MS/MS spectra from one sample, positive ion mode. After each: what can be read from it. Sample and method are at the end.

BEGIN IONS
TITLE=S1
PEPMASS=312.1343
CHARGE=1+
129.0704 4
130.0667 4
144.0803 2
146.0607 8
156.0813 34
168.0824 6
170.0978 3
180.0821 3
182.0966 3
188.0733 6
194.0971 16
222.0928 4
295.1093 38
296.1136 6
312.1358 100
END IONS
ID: Ion formula C17H18N3O3+; adduct and structure open. tR 395 s.
Fragment ions: 129.0704 C10H9+; 146.0607 C9H8NO+; 156.0813 C11H10N+; 168.0824 C12H10N+; 170.0978 C12H12N+; 180.0821 C13H10N+; 182.0966 C13H12N+; 194.0971 C14H12N+; 222.0928 C15H12NO+ (loss of C2H6N2O2); 295.1093 C17H15N2O3+ (loss of NH3); 312.1358 C17H18N3O3+ precursor

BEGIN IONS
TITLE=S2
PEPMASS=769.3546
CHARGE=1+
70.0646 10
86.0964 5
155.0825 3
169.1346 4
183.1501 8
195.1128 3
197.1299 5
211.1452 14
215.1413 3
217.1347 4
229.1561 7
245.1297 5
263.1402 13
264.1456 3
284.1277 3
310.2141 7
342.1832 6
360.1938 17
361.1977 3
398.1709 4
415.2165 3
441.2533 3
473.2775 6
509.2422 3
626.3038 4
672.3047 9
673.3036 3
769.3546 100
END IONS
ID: C39H50N6NaO9+; most likely C39H50N6O9 as [M+Na]+. No structure assigned. Class: Polypeptides. This ion alone may not settle the call. tR 404 s.
Fragment ions: 70.0646 C4H8N+; 86.0964 C5H12N+; 155.0825 C7H11N2O2+; 169.1346 C9H17N2O+; 195.1128 C10H15N2O2+; 211.1452 C11H19N2O2+; 215.1413 C13H20NaO+; 217.1347 C13H17N2O+; 245.1297 C14H17N2O2+; 263.1402 C14H19N2O3+; 769.3546 C39H50N6NaO9+ precursor

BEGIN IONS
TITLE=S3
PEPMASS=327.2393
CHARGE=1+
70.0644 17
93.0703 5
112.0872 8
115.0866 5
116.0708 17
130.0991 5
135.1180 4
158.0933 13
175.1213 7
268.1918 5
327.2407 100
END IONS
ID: C16H31N4O3+; most likely C16H30N4O3 as [M+H]+. No structure assigned. Class: Carboxylic acids and derivatives. tR 389 s.
Fragment ions: 70.0644 C4H8N+; 93.0703 C7H9+; 112.0872 C5H10N3+; 115.0866 C5H11N2O+; 116.0708 C5H10NO2+; 135.1180 C10H15+; 158.0933 C6H12N3O2+; 268.1918 C15H26NO3+ (loss of CH5N3); 327.2407 C16H31N4O3+ precursor

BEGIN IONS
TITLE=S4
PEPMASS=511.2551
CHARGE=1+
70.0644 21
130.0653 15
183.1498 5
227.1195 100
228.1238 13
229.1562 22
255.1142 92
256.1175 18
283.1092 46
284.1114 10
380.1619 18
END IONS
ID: C27H35N4O6+; most likely C27H34N4O6 as [M+H]+. No structure assigned. tR 421 s.
Fragment ions: 70.0644 C4H8N+; 130.0653 C9H8N+; 227.1195 C14H15N2O+; 229.1562 C11H21N2O3+; 255.1142 C15H15N2O2+; 283.1092 C16H15N2O3+; 380.1619 C21H22N3O4+

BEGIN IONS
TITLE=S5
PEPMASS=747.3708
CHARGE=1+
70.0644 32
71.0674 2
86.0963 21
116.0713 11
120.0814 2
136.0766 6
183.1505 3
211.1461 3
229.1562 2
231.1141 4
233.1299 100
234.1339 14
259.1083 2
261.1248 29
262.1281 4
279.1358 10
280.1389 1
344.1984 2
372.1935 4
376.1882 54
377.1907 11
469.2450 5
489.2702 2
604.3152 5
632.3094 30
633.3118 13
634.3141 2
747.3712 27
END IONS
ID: C39H51N6O9+; most likely C39H50N6O9 as [M+H]+. No structure assigned. Class: Polypeptides. tR 404 s.
Structure candidates for C39H50N6O9 [M+H]+, most likely first: 0.16 CC(C)CC(NC(=O)C(Cc1ccccc1)NC(=O)C1CCC(=O)N1)C(=O)N1CCCC1C(=O)NC(Cc1ccc(O)cc1)C(=O)N1CCCC1C(=O)O (in silico); 0.84 not listed
Fragment ions: 86.0963 C5H12N+; 116.0713 C5H10NO2+; 136.0766 C8H10NO+; 233.1299 C13H17N2O2+; 261.1248 C14H17N2O3+; 376.1882 C19H26N3O5+; 604.3152 C33H42N5O6+; 632.3094 C34H42N5O7+; 747.3712 C39H51N6O9+ precursor

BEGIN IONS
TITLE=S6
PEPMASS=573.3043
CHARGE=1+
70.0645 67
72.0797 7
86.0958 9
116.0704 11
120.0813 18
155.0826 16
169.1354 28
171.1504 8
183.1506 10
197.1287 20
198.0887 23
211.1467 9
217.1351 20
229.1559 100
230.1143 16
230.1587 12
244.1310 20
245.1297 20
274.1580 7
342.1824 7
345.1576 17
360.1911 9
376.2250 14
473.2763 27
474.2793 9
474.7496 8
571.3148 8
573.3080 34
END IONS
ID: C28H41N6O7+; most likely C28H40N6O7 as [M+H]+. No structure assigned. tR 389 s.
Fragment ions: 70.0645 C4H8N+; 86.0958 C5H12N+; 116.0704 C5H10NO2+; 155.0826 C7H11N2O2+; 171.1504 C9H19N2O+; 197.1287 C10H17N2O2+; 198.0887 C8H12N3O3+; 217.1351 C13H17N2O+; 229.1559 C11H21N2O3+; 230.1143 C9H16N3O4+; 244.1310 C10H18N3O4+; 245.1297 C14H17N2O2+; 342.1824 C19H24N3O3+; 345.1576 C17H21N4O4+; 376.2250 C20H30N3O4+; 473.2763 C25H37N4O5+; 573.3080 C28H41N6O7+ precursor

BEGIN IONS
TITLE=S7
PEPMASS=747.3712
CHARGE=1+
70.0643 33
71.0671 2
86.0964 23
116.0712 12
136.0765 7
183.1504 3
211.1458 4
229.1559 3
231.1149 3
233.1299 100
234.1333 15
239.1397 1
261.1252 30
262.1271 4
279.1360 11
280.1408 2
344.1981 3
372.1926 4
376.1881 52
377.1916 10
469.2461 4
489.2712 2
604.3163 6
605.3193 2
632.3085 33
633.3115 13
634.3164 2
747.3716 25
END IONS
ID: C39H51N6O9+; most likely C39H50N6O9 as [M+H]+. No structure assigned. Class: Polypeptides. tR 405 s.
Structure candidates for C39H50N6O9 [M+H]+, most likely first: 0.16 CC(C)CC(NC(=O)C(Cc1ccccc1)NC(=O)C1CCC(=O)N1)C(=O)N1CCCC1C(=O)NC(Cc1ccc(O)cc1)C(=O)N1CCCC1C(=O)O (in silico); 0.84 not listed
Fragment ions: 86.0964 C5H12N+; 116.0712 C5H10NO2+; 136.0765 C8H10NO+; 233.1299 C13H17N2O2+; 261.1252 C14H17N2O3+; 376.1881 C19H26N3O5+; 632.3085 C34H42N5O7+; 747.3716 C39H51N6O9+ precursor

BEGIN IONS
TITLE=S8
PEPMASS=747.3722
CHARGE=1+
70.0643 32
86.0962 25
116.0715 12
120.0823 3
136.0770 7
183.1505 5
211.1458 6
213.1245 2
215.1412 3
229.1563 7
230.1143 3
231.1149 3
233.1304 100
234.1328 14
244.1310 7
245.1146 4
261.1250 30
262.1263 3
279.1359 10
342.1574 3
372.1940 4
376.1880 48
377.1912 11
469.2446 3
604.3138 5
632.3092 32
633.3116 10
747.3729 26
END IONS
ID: C39H51N6O9+; most likely C39H50N6O9 as [M+H]+. No structure assigned. Class: Polypeptides. tR 389 s.
Structure candidates for C39H50N6O9 [M+H]+, most likely first: 0.16 CC(C)CC(NC(=O)C(Cc1ccccc1)NC(=O)C1CCC(=O)N1)C(=O)N1CCCC1C(=O)NC(Cc1ccc(O)cc1)C(=O)N1CCCC1C(=O)O (in silico); 0.84 not listed
Fragment ions: 86.0962 C5H12N+; 116.0715 C5H10NO2+; 136.0770 C8H10NO+; 211.1458 C11H19N2O2+; 229.1563 C11H21N2O3+; 233.1304 C13H17N2O2+; 244.1310 C10H18N3O4+; 261.1250 C14H17N2O3+; 376.1880 C19H26N3O5+; 604.3138 C33H42N5O6+; 632.3092 C34H42N5O7+; 747.3729 C39H51N6O9+ precursor

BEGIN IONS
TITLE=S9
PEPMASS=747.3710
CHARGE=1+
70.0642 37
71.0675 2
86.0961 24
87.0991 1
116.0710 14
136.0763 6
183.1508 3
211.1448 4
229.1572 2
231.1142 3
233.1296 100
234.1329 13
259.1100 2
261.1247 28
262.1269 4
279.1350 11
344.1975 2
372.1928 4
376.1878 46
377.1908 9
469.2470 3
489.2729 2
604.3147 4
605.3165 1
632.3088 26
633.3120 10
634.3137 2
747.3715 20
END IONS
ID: C39H51N6O9+; most likely C39H50N6O9 as [M+H]+. No structure assigned. Class: Polypeptides. tR 402 s.
Structure candidates for C39H50N6O9 [M+H]+, most likely first: 0.16 CC(C)CC(NC(=O)C(Cc1ccccc1)NC(=O)C1CCC(=O)N1)C(=O)N1CCCC1C(=O)NC(Cc1ccc(O)cc1)C(=O)N1CCCC1C(=O)O (in silico); 0.84 not listed
Fragment ions: 86.0961 C5H12N+; 116.0710 C5H10NO2+; 136.0763 C8H10NO+; 233.1296 C13H17N2O2+; 261.1247 C14H17N2O3+; 372.1928 C20H26N3O4+; 376.1878 C19H26N3O5+; 604.3147 C33H42N5O6+; 632.3088 C34H42N5O7+; 747.3715 C39H51N6O9+ precursor

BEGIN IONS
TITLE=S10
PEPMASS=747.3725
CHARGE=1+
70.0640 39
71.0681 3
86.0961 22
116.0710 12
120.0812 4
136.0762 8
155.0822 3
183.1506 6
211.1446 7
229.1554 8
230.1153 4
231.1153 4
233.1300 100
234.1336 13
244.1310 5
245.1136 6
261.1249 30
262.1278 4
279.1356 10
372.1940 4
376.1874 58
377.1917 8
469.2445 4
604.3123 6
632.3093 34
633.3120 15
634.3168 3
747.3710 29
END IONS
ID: C39H51N6O9+; most likely C39H50N6O9 as [M+H]+. No structure assigned. Class: Polypeptides. tR 388 s.
Structure candidates for C39H50N6O9 [M+H]+, most likely first: 0.16 CC(C)CC(NC(=O)C(Cc1ccccc1)NC(=O)C1CCC(=O)N1)C(=O)N1CCCC1C(=O)NC(Cc1ccc(O)cc1)C(=O)N1CCCC1C(=O)O (in silico); 0.84 not listed
Fragment ions: 86.0961 C5H12N+; 116.0710 C5H10NO2+; 136.0762 C8H10NO+; 211.1446 C11H19N2O2+; 229.1554 C11H21N2O3+; 233.1300 C13H17N2O2+; 244.1310 C10H18N3O4+; 245.1136 C10H17N2O5+; 261.1249 C14H17N2O3+; 376.1874 C19H26N3O5+; 632.3093 C34H42N5O7+; 747.3710 C39H51N6O9+ precursor

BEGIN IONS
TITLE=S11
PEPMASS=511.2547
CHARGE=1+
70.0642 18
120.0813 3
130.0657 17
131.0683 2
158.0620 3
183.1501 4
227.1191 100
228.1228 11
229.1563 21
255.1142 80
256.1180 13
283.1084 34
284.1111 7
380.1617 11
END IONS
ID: C27H35N4O6+; most likely C27H34N4O6 as [M+H]+. No structure assigned. tR 414 s.
Fragment ions: 130.0657 C9H8N+; 227.1191 C14H15N2O+; 229.1563 C11H21N2O3+; 255.1142 C15H15N2O2+; 283.1084 C16H15N2O3+; 380.1617 C21H22N3O4+

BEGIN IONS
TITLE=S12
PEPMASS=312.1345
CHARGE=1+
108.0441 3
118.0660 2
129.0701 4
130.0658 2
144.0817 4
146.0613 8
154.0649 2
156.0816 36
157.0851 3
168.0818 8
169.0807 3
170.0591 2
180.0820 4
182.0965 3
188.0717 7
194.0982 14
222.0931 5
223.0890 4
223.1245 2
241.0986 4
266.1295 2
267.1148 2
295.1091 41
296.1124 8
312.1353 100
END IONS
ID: Ion formula C17H18N3O3+; adduct and structure open. tR 397 s.
Fragment ions: 108.0441 C6H6NO+; 118.0660 C8H8N+; 129.0701 C10H9+; 130.0658 C9H8N+; 144.0817 C10H10N+; 146.0613 C9H8NO+; 154.0649 C11H8N+; 156.0816 C11H10N+; 168.0818 C12H10N+; 180.0820 C13H10N+; 182.0965 C13H12N+; 188.0717 C11H10NO2+; 222.0931 C15H12NO+ (loss of C2H6N2O2); 223.1245 C15H15N2+ (loss of C2H3NO3); 241.0986 C14H13N2O2+ (loss of C3H5NO); 266.1295 C16H16N3O+ (loss of CH2O2); 267.1148 C16H15N2O2+ (loss of CH3NO); 295.1091 C17H15N2O3+ (loss of NH3); 312.1353 C17H18N3O3+ precursor

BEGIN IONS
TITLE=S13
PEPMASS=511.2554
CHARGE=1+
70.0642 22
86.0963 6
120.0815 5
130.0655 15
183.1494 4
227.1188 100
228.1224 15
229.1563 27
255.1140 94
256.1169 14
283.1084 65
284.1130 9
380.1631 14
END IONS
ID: C27H35N4O6+; most likely C27H34N4O6 as [M+H]+. No structure assigned. tR 422 s.
Fragment ions: 86.0963 C5H12N+; 130.0655 C9H8N+; 227.1188 C14H15N2O+; 229.1563 C11H21N2O3+; 255.1140 C15H15N2O2+; 283.1084 C16H15N2O3+; 380.1631 C21H22N3O4+

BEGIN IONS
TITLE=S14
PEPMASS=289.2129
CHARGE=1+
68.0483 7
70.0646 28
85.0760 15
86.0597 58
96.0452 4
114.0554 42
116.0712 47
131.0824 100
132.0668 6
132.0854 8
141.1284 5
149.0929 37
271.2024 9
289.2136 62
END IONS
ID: C14H29N2O4+; most likely C14H28N2O4 as [M+H]+. No structure assigned. Class: Carboxylic acids and derivatives. tR 404 s.
Fragment ions: 70.0646 C4H8N+; 85.0760 C4H9N2+; 86.0597 C4H8NO+; 96.0452 C5H6NO+; 114.0554 C5H8NO2+; 116.0712 C5H10NO2+; 131.0824 C5H11N2O2+; 132.0668 C5H10NO3+; 141.1284 C9H17O+; 149.0929 C5H13N2O3+; 271.2024 C14H27N2O3+ (loss of H2O); 289.2136 C14H29N2O4+ precursor

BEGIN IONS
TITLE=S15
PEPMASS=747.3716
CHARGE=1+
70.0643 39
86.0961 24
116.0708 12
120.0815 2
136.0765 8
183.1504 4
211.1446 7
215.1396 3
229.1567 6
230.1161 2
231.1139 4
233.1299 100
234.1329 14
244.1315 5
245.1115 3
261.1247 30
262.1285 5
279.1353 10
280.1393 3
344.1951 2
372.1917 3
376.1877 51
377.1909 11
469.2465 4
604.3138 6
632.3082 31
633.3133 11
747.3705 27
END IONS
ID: C39H51N6O9+; most likely C39H50N6O9 as [M+H]+. No structure assigned. Class: Polypeptides. tR 390 s.
Structure candidates for C39H50N6O9 [M+H]+, most likely first: 0.16 CC(C)CC(NC(=O)C(Cc1ccccc1)NC(=O)C1CCC(=O)N1)C(=O)N1CCCC1C(=O)NC(Cc1ccc(O)cc1)C(=O)N1CCCC1C(=O)O (in silico); 0.84 not listed
Fragment ions: 86.0961 C5H12N+; 116.0708 C5H10NO2+; 136.0765 C8H10NO+; 211.1446 C11H19N2O2+; 229.1567 C11H21N2O3+; 233.1299 C13H17N2O2+; 261.1247 C14H17N2O3+; 376.1877 C19H26N3O5+; 604.3138 C33H42N5O6+; 632.3082 C34H42N5O7+; 747.3705 C39H51N6O9+ precursor

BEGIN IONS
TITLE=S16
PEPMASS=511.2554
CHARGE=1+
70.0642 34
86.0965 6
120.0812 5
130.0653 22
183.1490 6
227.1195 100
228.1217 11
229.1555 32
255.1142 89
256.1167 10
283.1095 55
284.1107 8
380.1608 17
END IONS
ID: C27H35N4O6+; most likely C27H34N4O6 as [M+H]+. No structure assigned. tR 411 s.
Fragment ions: 86.0965 C5H12N+; 130.0653 C9H8N+; 227.1195 C14H15N2O+; 229.1555 C11H21N2O3+; 255.1142 C15H15N2O2+; 283.1095 C16H15N2O3+; 380.1608 C21H22N3O4+

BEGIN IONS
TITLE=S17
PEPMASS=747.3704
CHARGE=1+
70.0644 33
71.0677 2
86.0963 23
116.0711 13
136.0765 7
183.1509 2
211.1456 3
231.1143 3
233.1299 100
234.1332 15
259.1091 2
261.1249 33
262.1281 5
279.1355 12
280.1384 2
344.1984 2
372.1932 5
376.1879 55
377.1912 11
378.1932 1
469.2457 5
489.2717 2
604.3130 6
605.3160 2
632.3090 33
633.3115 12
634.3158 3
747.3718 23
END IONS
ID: C39H51N6O9+; most likely C39H50N6O9 as [M+H]+. No structure assigned. Class: Polypeptides. tR 419 s.
Structure candidates for C39H50N6O9 [M+H]+, most likely first: 0.16 CC(C)CC(NC(=O)C(Cc1ccccc1)NC(=O)C1CCC(=O)N1)C(=O)N1CCCC1C(=O)NC(Cc1ccc(O)cc1)C(=O)N1CCCC1C(=O)O (in silico); 0.84 not listed
Fragment ions: 86.0963 C5H12N+; 116.0711 C5H10NO2+; 136.0765 C8H10NO+; 233.1299 C13H17N2O2+; 261.1249 C14H17N2O3+; 372.1932 C20H26N3O4+; 376.1879 C19H26N3O5+; 632.3090 C34H42N5O7+; 747.3718 C39H51N6O9+ precursor

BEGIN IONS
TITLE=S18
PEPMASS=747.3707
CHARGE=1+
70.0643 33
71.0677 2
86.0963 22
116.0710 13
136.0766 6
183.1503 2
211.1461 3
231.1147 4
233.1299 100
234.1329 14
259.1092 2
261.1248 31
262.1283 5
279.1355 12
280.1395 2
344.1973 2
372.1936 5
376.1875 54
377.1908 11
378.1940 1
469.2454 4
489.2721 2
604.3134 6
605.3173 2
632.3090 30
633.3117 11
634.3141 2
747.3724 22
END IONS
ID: C39H51N6O9+; most likely C39H50N6O9 as [M+H]+. No structure assigned. Class: Polypeptides. tR 421 s.
Structure candidates for C39H50N6O9 [M+H]+, most likely first: 0.16 CC(C)CC(NC(=O)C(Cc1ccccc1)NC(=O)C1CCC(=O)N1)C(=O)N1CCCC1C(=O)NC(Cc1ccc(O)cc1)C(=O)N1CCCC1C(=O)O (in silico); 0.84 not listed
Fragment ions: 86.0963 C5H12N+; 116.0710 C5H10NO2+; 136.0766 C8H10NO+; 233.1299 C13H17N2O2+; 261.1248 C14H17N2O3+; 372.1936 C20H26N3O4+; 376.1875 C19H26N3O5+; 604.3134 C33H42N5O6+; 632.3090 C34H42N5O7+; 747.3724 C39H51N6O9+ precursor

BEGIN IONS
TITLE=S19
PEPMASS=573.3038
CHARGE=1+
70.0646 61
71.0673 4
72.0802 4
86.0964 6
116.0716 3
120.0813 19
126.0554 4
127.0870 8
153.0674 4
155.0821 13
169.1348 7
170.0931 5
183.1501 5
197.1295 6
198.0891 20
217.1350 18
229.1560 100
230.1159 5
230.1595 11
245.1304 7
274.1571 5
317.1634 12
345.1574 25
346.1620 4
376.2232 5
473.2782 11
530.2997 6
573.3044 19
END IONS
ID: C28H41N6O7+; most likely C28H40N6O7 as [M+H]+. No structure assigned. tR 386 s.
Fragment ions: 70.0646 C4H8N+; 72.0802 C4H10N+; 86.0964 C5H12N+; 127.0870 C6H11N2O+; 153.0674 C7H9N2O2+; 155.0821 C7H11N2O2+; 169.1348 C9H17N2O+; 170.0931 C7H12N3O2+; 197.1295 C10H17N2O2+; 198.0891 C10H14O4+•; 217.1350 C13H17N2O+; 229.1560 C11H21N2O3+; 245.1304 C14H17N2O2+; 345.1574 C17H21N4O4+; 473.2782 C25H37N4O5+; 530.2997 C27H40N5O6+ (loss of HNCO); 573.3044 C28H41N6O7+ precursor

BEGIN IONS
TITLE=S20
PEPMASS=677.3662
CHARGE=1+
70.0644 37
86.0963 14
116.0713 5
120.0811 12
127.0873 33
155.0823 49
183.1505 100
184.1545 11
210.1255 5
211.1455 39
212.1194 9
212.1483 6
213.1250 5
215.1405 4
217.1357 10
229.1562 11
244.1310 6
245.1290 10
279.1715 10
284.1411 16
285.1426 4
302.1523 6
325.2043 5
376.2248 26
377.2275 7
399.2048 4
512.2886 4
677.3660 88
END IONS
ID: C36H49N6O7+; most likely C36H48N6O7 as [M+H]+. No structure assigned. Class: Polypeptides. tR 407 s.
Structure candidates for C36H48N6O7 [M+H]+, most likely first: 0.11 CC(C)CC(NC(=O)C1CCCN1C(=O)C(Cc1ccccc1)NC(=O)C1CCCN1C(=O)CN)C(=O)NC(Cc1ccccc1)C(=O)O (in silico); 0.05 CCC(C)C(NC(=O)C1CCCN1C(=O)C(Cc1ccccc1)NC(=O)C1CCCN1C(=O)CN)C(=O)NC(Cc1ccccc1)C(=O)O (in silico); 0.84 not listed
Fragment ions: 86.0963 C5H12N+; 116.0713 C5H10NO2+; 127.0873 C6H11N2O+; 155.0823 C7H11N2O2+; 211.1455 C11H19N2O2+; 212.1194 C13H14N3+; 213.1250 C10H17N2O3+; 229.1562 C11H21N2O3+; 244.1310 C10H18N3O4+; 245.1290 C14H17N2O2+; 279.1715 C15H23N2O3+; 284.1411 C16H18N3O2+; 325.2043 C19H25N4O+; 376.2248 C20H30N3O4+; 399.2048 C21H27N4O4+; 677.3660 C36H49N6O7+ precursor

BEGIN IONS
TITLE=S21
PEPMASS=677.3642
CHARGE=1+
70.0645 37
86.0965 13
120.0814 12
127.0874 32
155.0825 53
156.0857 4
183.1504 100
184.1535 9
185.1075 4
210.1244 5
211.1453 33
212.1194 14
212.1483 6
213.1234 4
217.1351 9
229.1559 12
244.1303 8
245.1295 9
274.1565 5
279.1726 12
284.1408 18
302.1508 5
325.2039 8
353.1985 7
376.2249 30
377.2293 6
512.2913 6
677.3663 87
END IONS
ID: C36H49N6O7+; most likely C36H48N6O7 as [M+H]+. No structure assigned. Class: Polypeptides. tR 409 s.
Structure candidates for C36H48N6O7 [M+H]+, most likely first: 0.11 CC(C)CC(NC(=O)C1CCCN1C(=O)C(Cc1ccccc1)NC(=O)C1CCCN1C(=O)CN)C(=O)NC(Cc1ccccc1)C(=O)O (in silico); 0.05 CCC(C)C(NC(=O)C1CCCN1C(=O)C(Cc1ccccc1)NC(=O)C1CCCN1C(=O)CN)C(=O)NC(Cc1ccccc1)C(=O)O (in silico); 0.84 not listed
Fragment ions: 70.0645 C4H8N+; 86.0965 C5H12N+; 127.0874 C6H11N2O+; 155.0825 C7H11N2O2+; 185.1075 C12H13N2+; 210.1244 C10H16N3O2+; 211.1453 C11H19N2O2+; 212.1194 C13H14N3+; 217.1351 C13H17N2O+; 229.1559 C11H21N2O3+; 244.1303 C10H18N3O4+; 245.1295 C14H17N2O2+; 274.1565 C15H20N3O2+; 279.1726 C15H23N2O3+; 284.1408 C16H18N3O2+; 302.1508 C16H20N3O3+; 325.2039 C19H25N4O+; 376.2249 C20H30N3O4+; 677.3663 C36H49N6O7+ precursor

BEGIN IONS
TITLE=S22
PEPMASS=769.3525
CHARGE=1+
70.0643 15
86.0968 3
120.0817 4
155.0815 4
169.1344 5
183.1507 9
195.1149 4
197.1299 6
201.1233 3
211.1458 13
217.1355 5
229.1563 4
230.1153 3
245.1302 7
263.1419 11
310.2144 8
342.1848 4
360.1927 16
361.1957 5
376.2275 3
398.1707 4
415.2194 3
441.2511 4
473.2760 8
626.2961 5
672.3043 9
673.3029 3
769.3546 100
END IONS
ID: C39H50N6NaO9+; most likely C39H50N6O9 as [M+Na]+. No structure assigned. Class: Polypeptides. This ion alone may not settle the call. tR 403 s.
Fragment ions: 86.0968 C5H12N+; 155.0815 C7H11N2O2+; 169.1344 C9H17N2O+; 201.1233 C9H17N2O3+; 263.1419 C17H20NaO+; 360.1927 C19H26N3O4+; 626.2961 C33H41N5NaO6+; 769.3546 C39H50N6NaO9+ precursor

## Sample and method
Sample origin: Burkholderia
Instrument: impact
Extract: solid-phase extraction
Strain: Burkholderia thailandensis E264
Medium: LB
Time: 48 h
Data set: Burkholderia trimethoprim LB
